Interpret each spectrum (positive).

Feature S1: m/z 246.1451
84.0444 (4) C4H6NO+, 84.0808 (9) C5H10N+, 86.0965 (100) C5H12N+, 87.0553 (6) C3H7N2O+
113.0346 (6) C4H5N2O2+, 114.0380 (4), 130.0499 (6) C5H8NO3+, 133.0607 (57) C4H9N2O3+
143.1178 (7) C7H15N2O+, 147.0763 (10) C5H11N2O3+ loss of C5H9NO, 183.1126 (5) C9H15N2O2+ loss of CH5NO2, 228.1343 (5) C10H18N3O3+ loss of H2O
229.1184 (15) C10H17N2O4+ loss of NH3, 246.1459 (7) precursor
Annotation?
Likely formula C10H19N3O4 ([M+H]+, ion C10H20N3O4+). Likely class: Carboxylic acids and derivatives. Confidence 0.98. tR 0.9 min.
Chance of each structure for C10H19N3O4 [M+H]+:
  leucylasparagine, CC(C)CC(N)C(=O)NC(CC(N)=O)C(=O)O: 0.09
  Ile-Asn, CCC(C)C(N)C(=O)NC(CC(N)=O)C(=O)O: 0.04
  something else: 0.87

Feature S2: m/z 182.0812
91.0542 (8) C7H7+ loss of C2H5NO3, 95.0491 (3) C6H7O+ loss of C3H5NO2, 119.0491 (22) C8H7O+ loss of CH5NO2, 123.0440 (38) C7H7O2+ loss of C2H5NO
136.0756 (100) C8H10NO+ loss of CH2O2, 147.0439 (20) C9H7O2+ loss of H2O + NH3, 165.0546 (43) C9H9O3+ loss of NH3, 182.0804 (8) precursor
Identity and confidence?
Neutral formula C9H11NO3 ([M+H]+); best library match Tyrosine, SMILES Oc1ccc(CC(N)C(=O)O)cc1. No standard was run, so an isomer is possible. Class: Organic acids and derivatives > Carboxylic acids and derivatives. tR 1.0 min.

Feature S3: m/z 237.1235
146.0600 (100) C9H8NO+ loss of C3H9NO2, 219.0771 (3), 219.1127 (3), 237.1243 (53) precursor
Best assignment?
The ion is C12H17N2O3+. Confidence 0.99. tR 1.1 min.

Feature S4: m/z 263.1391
85.0285 (2) C4H5O2+, 95.0490 (2) C6H7O+, 130.0412 (32) C9H6O+•, 131.0451 (23) C4H7N2O3+
203.0816 (2) C11H11N2O2+ loss of C3H8O, 217.0983 (3), 217.1340 (1) C13H17N2O+ loss of CH2O2, 218.1187 (2)
219.1104 (3), 219.1467 (2), 245.0916 (6), 245.1274 (3)
246.1122 (5) C14H16NO3+ loss of NH3, 263.1401 (100) precursor
Best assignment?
The ion is C14H19N2O3+. Confidence 0.98. tR 1.2 min.

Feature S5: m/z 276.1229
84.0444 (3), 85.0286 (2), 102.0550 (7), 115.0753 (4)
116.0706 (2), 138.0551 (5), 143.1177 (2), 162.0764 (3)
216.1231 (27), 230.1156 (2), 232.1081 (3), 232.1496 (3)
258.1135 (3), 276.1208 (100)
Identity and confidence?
Not annotated. tR 1.2 min.

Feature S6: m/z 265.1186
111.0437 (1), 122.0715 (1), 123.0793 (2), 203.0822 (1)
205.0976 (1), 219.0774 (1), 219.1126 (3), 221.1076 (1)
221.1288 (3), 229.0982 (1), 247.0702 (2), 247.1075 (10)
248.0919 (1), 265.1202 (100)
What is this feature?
Not annotated. tR 1.3 min.

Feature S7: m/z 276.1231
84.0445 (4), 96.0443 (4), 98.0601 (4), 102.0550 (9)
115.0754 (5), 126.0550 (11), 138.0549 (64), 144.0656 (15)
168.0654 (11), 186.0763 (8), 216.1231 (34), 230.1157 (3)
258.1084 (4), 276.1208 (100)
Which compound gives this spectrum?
No confident match or formula. tR 1.3 min.

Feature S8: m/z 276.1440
84.0445 (7) C4H6NO+, 96.0443 (5) C5H6NO+, 98.0601 (6) C5H8NO+, 102.0549 (13) C4H8NO2+
115.0752 (8) C6H11O2+, 126.0549 (16) C6H8NO2+, 138.0549 (100) C7H8NO2+, 144.0656 (20) C6H10NO3+
168.0656 (16), 186.0760 (13) C8H12NO4+ loss of C4H10O2, 216.1230 (50) C10H18NO4+ loss of C2H4O2, 230.1158 (5)
232.1480 (5), 258.1088 (6)
What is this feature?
The ion is C12H22NO6+. Likely class: Organooxygen compounds. Confidence 0.99. tR 1.4 min.

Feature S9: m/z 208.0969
81.0337 (13) C5H5O+, 84.9598 (13), 99.0440 (3) C5H7O2+, 102.9702 (3)
124.0393 (3) C6H6NO2+ loss of C5H8O, 143.9970 (7), 150.0550 (20) C8H8NO2+ loss of C3H6O, 162.0912 (12) C10H12NO+ loss of CH2O2
164.0577 (3), 166.0861 (3) C9H12NO2+ loss of C2H2O, 180.1016 (4) C10H14NO2+ loss of CO, 184.9690 (5)
190.0845 (11), 208.0968 (100) precursor
What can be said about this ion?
The ion is C11H14NO3+. Confidence 0.98. tR 1.4 min.

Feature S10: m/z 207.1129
81.0336 (30) C5H5O+, 120.0808 (13) C8H10N+ loss of C3H5NO2, 122.0599 (2) C7H8NO+ loss of C4H7NO, 146.0600 (7) C9H8NO+ loss of C2H7NO
161.0706 (3) C9H9N2O+ loss of C2H6O, 162.0913 (2) C10H12NO+ loss of CH3NO, 163.0970 (2), 166.0865 (4) C9H12NO2+ loss of C2H3N
176.0701 (2) C10H10NO2+ loss of CH5N, 179.0815 (2) C9H11N2O2+ loss of C2H4, 189.0303 (2), 189.0663 (2)
189.1022 (4) C11H13N2O+ loss of H2O, 207.1122 (100) precursor
Identity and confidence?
The ion is C11H15N2O2+. Confidence 0.98. tR 1.4 min.

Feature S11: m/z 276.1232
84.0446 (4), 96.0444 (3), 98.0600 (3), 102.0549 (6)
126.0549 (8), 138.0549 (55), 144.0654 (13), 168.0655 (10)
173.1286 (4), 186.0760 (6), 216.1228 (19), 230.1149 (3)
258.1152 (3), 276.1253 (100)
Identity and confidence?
Unassigned. tR 1.4 min.

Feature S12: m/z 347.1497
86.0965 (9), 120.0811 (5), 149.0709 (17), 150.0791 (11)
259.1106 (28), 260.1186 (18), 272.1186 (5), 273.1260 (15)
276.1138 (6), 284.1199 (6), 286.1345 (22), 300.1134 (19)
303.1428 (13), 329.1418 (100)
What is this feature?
No confident match or formula. tR 1.5 min.

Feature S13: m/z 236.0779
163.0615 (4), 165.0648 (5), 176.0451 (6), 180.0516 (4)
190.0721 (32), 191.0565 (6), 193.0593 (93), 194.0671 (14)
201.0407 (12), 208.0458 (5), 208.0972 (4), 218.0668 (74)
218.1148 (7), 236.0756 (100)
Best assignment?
Not annotated. tR 1.8 min.

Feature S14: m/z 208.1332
79.0543 (2) C6H7+, 81.0337 (2) C5H5O+, 84.9598 (4), 100.0758 (2) C5H10NO+
103.0543 (12) C8H7+, 107.0492 (10) C7H7O+, 131.0491 (29) C9H7O+ loss of C3H11NO, 143.9971 (2)
149.0597 (10) C9H9O2+ loss of C3H9N, 162.0546 (2), 162.0913 (6) C10H12NO+ loss of C2H6O, 190.0485 (2)
190.0854 (7), 208.1329 (100) precursor
What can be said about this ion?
The ion is C12H18NO2+. Confidence 1.00. tR 1.9 min.

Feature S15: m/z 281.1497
122.0713 (4), 123.0791 (12), 136.0757 (18) C8H10NO+, 165.0775 (2) C9H11NO2+•
182.0807 (1) C9H12NO3+ loss of C5H9NO, 193.0971 (1) C10H13N2O2+ loss of C4H8O2, 235.1081 (2) C12H15N2O3+ loss of C2H6O, 235.1449 (3) C13H19N2O2+ loss of CH2O2
237.1579 (2), 258.0918 (2), 263.1030 (5), 263.1396 (5) C14H19N2O3+ loss of H2O
264.1327 (1), 281.1505 (100) precursor
Best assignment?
Likely formula C14H20N2O4 ([M+H]+, ion C14H21N2O4+). Likely class: Carboxylic acids and derivatives. Confidence 0.95. tR 2.1 min.

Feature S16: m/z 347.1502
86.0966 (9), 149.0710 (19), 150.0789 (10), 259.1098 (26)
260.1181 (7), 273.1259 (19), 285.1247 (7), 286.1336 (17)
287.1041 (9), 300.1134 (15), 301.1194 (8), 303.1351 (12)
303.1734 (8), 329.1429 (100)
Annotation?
Not annotated. tR 2.2 min.

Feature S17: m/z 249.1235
160.0757 (1) C10H10NO+ loss of C3H7NO2, 189.0656 (1) C10H9N2O2+ loss of C3H8O, 189.1018 (2) C11H13N2O+ loss of C2H4O2, 191.0814 (2) C10H11N2O2+ loss of C3H6O
203.0227 (1), 203.0819 (3) C11H11N2O2+ loss of C2H6O, 203.1175 (3) C12H15N2O+ loss of CH2O2, 205.0947 (2)
205.1320 (2), 221.0916 (2) C11H13N2O3+ loss of C2H4, 231.0763 (5), 231.1127 (8) C13H15N2O2+ loss of H2O
232.0960 (1) C13H14NO3+ loss of NH3, 249.1243 (100) precursor
Which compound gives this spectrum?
The ion is C13H17N2O3+. Confidence 1.00. tR 2.2 min.

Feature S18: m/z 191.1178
130.0651 (10) C9H8N+ loss of C2H7NO, 132.0442 (5) C8H6NO+ loss of C3H9N, 132.0807 (9) C9H10N+ loss of C2H5NO, 145.0757 (5)
160.0757 (100) C10H10NO+ loss of CH5N, 163.0865 (52), 173.0709 (5), 173.1073 (3) C11H13N2+ loss of H2O
191.1175 (91) precursor
Best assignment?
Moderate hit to alline, N1(C)CCC2(O)c3ccccc3NC12; C11H14N2O as [M+H]+. The formula is firmer than the structure. Belongs to Organoheterocyclic compounds / Indoles and derivatives. tR 2.2 min.

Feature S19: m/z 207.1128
100.0757 (3) C5H10NO+, 101.0597 (4) C5H9O2+, 136.0757 (6) C8H10NO+ loss of C3H5NO, 148.0758 (3) C9H10NO+ loss of C2H5NO
161.0705 (4) C9H9N2O+ loss of C2H6O, 161.1071 (5) C10H13N2+ loss of CH2O2, 162.0917 (2) C10H12NO+ loss of CH3NO, 165.0766 (3)
176.0704 (3) C10H10NO2+ loss of CH5N, 179.0820 (2) C9H11N2O2+ loss of C2H4, 189.0664 (3), 189.1018 (11) C11H13N2O+ loss of H2O
190.0856 (3) C11H12NO2+ loss of NH3, 207.1124 (100) precursor
What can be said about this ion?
The ion is C11H15N2O2+. Confidence 0.99. tR 2.3 min.

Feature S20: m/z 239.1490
89.0598 (100) C4H9O2+, 133.0859 (45) C6H13O3+, 151.0965 (3), 177.1122 (4) C8H17O4+ loss of C2H6O2
239.1502 (10) precursor
Annotation?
The ion is C10H23O6+. Likely class: Organooxygen compounds. Possibly formed in the source. Confidence 1.00. tR 2.4 min.

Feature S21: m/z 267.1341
87.0441 (2) C4H7O2+, 164.0946 (9) C9H12N2O+•, 195.1127 (2) C10H15N2O2+ loss of C3H4O2, 203.1207 (2)
205.1333 (2) C12H17N2O+ loss of CH2O3, 207.1123 (3) C11H15N2O2+ loss of C2H4O2, 221.0929 (2) C11H13N2O3+ loss of C2H6O, 221.1287 (18) C12H17N2O2+ loss of CH2O2
223.1435 (2) C12H19N2O2+ loss of CO2, 231.1154 (2), 249.0874 (4), 249.1237 (13) C13H17N2O3+ loss of H2O
249.1613 (2), 267.1350 (100) precursor
Which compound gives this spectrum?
Likely formula C13H18N2O4 ([M+H]+, ion C13H19N2O4+). Confidence 0.73. tR 2.4 min.

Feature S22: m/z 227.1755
79.0544 (2) C6H7+, 96.0807 (19) C6H10N+, 97.0648 (1), 113.1073 (4) C6H13N2+
114.0913 (14) C6H12NO+, 115.0754 (1) C6H11O2+, 167.0702 (1), 168.1021 (1)
181.1337 (1) C10H17N2O+ loss of C2H6O, 192.1011 (1), 209.1289 (2), 209.1648 (22) C12H21N2O+ loss of H2O
227.1753 (100) precursor
What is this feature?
The ion is C12H23N2O2+. Confidence 0.99. tR 2.4 min.

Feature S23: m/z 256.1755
89.0597 (100) C4H9O2+ (piece *CCOCCO), 133.0858 (73) C6H13O3+ (piece *CCOCCOCCO), 151.0965 (7) C6H15O4+ (piece *OCCOCCOCCO), 177.1121 (11) C8H17O4+ (piece *CCOCCOCCOCCO)
195.1226 (5) C8H19O5+ (piece *OCCOCCOCCOCCO), 210.1487 (7), 239.1489 (79) C10H23O6+ loss of NH3
What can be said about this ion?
C10H22O6, seen as [M+NH4]+; assigned to pentaethylene glycol, OCCOCCOCCOCCOCCO. Likely class: Organooxygen compounds. Confidence 0.91. tR 2.5 min.
Chance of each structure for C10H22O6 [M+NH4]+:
  pentaethylene glycol, OCCOCCOCCOCCOCCO: 0.91
  something else: 0.09

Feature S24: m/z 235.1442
81.0337 (4) C5H5O+, 89.1074 (9) C4H13N2+, 95.0854 (3) C7H11+, 125.0234 (6)
146.0600 (7) C9H8NO+ loss of C4H11NO, 147.0440 (46) C9H7O2+ loss of C4H12N2, 153.1274 (6) C10H17O+ loss of C3H2N2O, 158.0601 (28) C10H8NO+ loss of C3H11NO
175.0867 (5) C10H11N2O+ loss of C3H8O, 189.1026 (4) C11H13N2O+ loss of C2H6O, 207.0763 (6), 217.0972 (27)
218.1174 (6) C13H16NO2+ loss of NH3, 235.1453 (100) precursor
Identity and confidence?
The ion is C13H19N2O2+. Confidence 0.94. tR 2.6 min.

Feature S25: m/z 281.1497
87.0442 (3) C4H7O2+, 105.1022 (2) C4H13N2O+, 145.0283 (2) C9H5O2+, 147.0440 (2) C9H7O2+
177.0545 (10) C10H9O3+, 180.0658 (2) C9H10NO3+, 193.0987 (2), 235.1103 (2)
235.1444 (3) C13H19N2O2+ loss of CH2O2, 237.1582 (2), 245.1292 (5) C14H17N2O2+ loss of 2 H2O, 263.1038 (5)
263.1394 (11) C14H19N2O3+ loss of H2O, 281.1504 (100) precursor
Which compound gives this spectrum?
Likely formula C14H20N2O4 ([M+H]+, ion C14H21N2O4+). Confidence 0.75. tR 2.6 min.

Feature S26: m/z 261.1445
84.0445 (35) C4H6NO+, 86.0965 (100) C5H12N+, 130.0499 (16) C5H8NO3+, 132.1019 (76) C6H14NO2+
142.0499 (5) C6H8NO3+, 151.0729 (3), 198.1123 (20) C10H16NO3+ loss of CH5NO2, 243.0768 (4)
243.1130 (6), 244.1181 (18) C11H18NO5+ loss of NH3
Annotation?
Level 2: gamma-Glutamylleucine | C11H20N2O5 | [M+H]+ | CC(C)CC(NC(=O)CCC(N)C(=O)O)C(=O)O No standard was run, so an isomer is possible. (Organic acids and derivatives / Carboxylic acids and derivatives). tR 2.7 min.

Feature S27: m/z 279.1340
149.0235 (3) C8H5O3+, 188.0943 (5) C11H12N2O+•, 189.1030 (1) C11H13N2O+ loss of C3H6O3, 217.1334 (2) C13H17N2O+ loss of CH2O3
219.1132 (2) C12H15N2O2+ loss of C2H4O2, 233.0959 (2), 233.1297 (4), 235.1434 (2) C13H19N2O2+ loss of CO2
243.1127 (1) C14H15N2O2+ loss of 2 H2O, 247.1078 (16) C13H15N2O3+ loss of CH4O, 261.0874 (3), 261.1237 (11) C14H17N2O3+ loss of H2O
261.1599 (3), 279.1349 (100) precursor
Annotation?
Likely formula C14H18N2O4 ([M+H]+, ion C14H19N2O4+). Confidence 0.75. tR 2.8 min.

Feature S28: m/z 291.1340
110.0602 (1) C6H8NO+, 164.0706 (1) C9H10NO2+, 227.1188 (2) C14H15N2O+ loss of CH2O2 + H2O, 229.1332 (2) C14H17N2O+ loss of CH2O3
231.1143 (1), 245.0934 (1), 245.1292 (3) C14H17N2O2+ loss of CH2O2, 247.1433 (4) C14H19N2O2+ loss of CO2
255.1510 (1), 273.0879 (5), 273.1240 (16) C15H17N2O3+ loss of H2O, 273.1600 (3)
274.1083 (3), 291.1352 (100) precursor
Annotation?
The ion is C15H19N2O4+. Confidence 0.98. tR 2.8 min.

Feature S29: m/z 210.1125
96.0443 (62) C5H6NO+, 103.0753 (2), 104.0787 (2), 137.0596 (20) C8H9O2+ loss of C3H7NO
140.0341 (3) C6H6NO3+ loss of C5H10, 164.0701 (3) C9H10NO2+ loss of C2H6O, 164.1069 (16) C10H14NO+ loss of CH2O2, 182.1171 (3) C10H16NO2+ loss of CO
192.0640 (3), 192.1009 (8) C11H14NO2+ loss of H2O, 192.1372 (2), 193.0846 (6)
210.1121 (100) precursor
Identity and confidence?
Likely formula C11H15NO3 ([M+H]+, ion C11H16NO3+). Confidence 0.89. tR 2.8 min.

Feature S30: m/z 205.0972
118.0650 (8) C8H8N+ loss of C3H5NO2, 132.0807 (4) C9H10N+ loss of C2H3NO2, 144.0807 (12) C10H10N+ loss of CH3NO2, 146.0600 (68) C9H8NO+ loss of C2H5NO
159.0916 (12) C10H11N2+ loss of CH2O2, 170.0600 (4) C11H8NO+ loss of H2O + NH3, 177.1022 (12), 187.0865 (4)
188.0705 (98) C11H10NO2+ loss of NH3, 205.0970 (100) precursor
What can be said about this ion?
[M+H]+ of Tryptophan (C11H12N2O2); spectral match. NC(Cc1c[nH]c2ccccc12)C(=O)O Ambiguous: O=C(O)CNCc1c[nH]c2ccccc12 fits too. Compound class: Organoheterocyclic compounds > Indoles and derivatives. tR 2.8 min.

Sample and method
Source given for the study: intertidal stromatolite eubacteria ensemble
MS platform: Q Exactive
Run details: setting: stromatolite barrage pool; method: C18 reverse phase, positive ESI, Q Exactive; extract: methanol (100%); site: S2; material: pool water (dissolved organic matter)
Dataset: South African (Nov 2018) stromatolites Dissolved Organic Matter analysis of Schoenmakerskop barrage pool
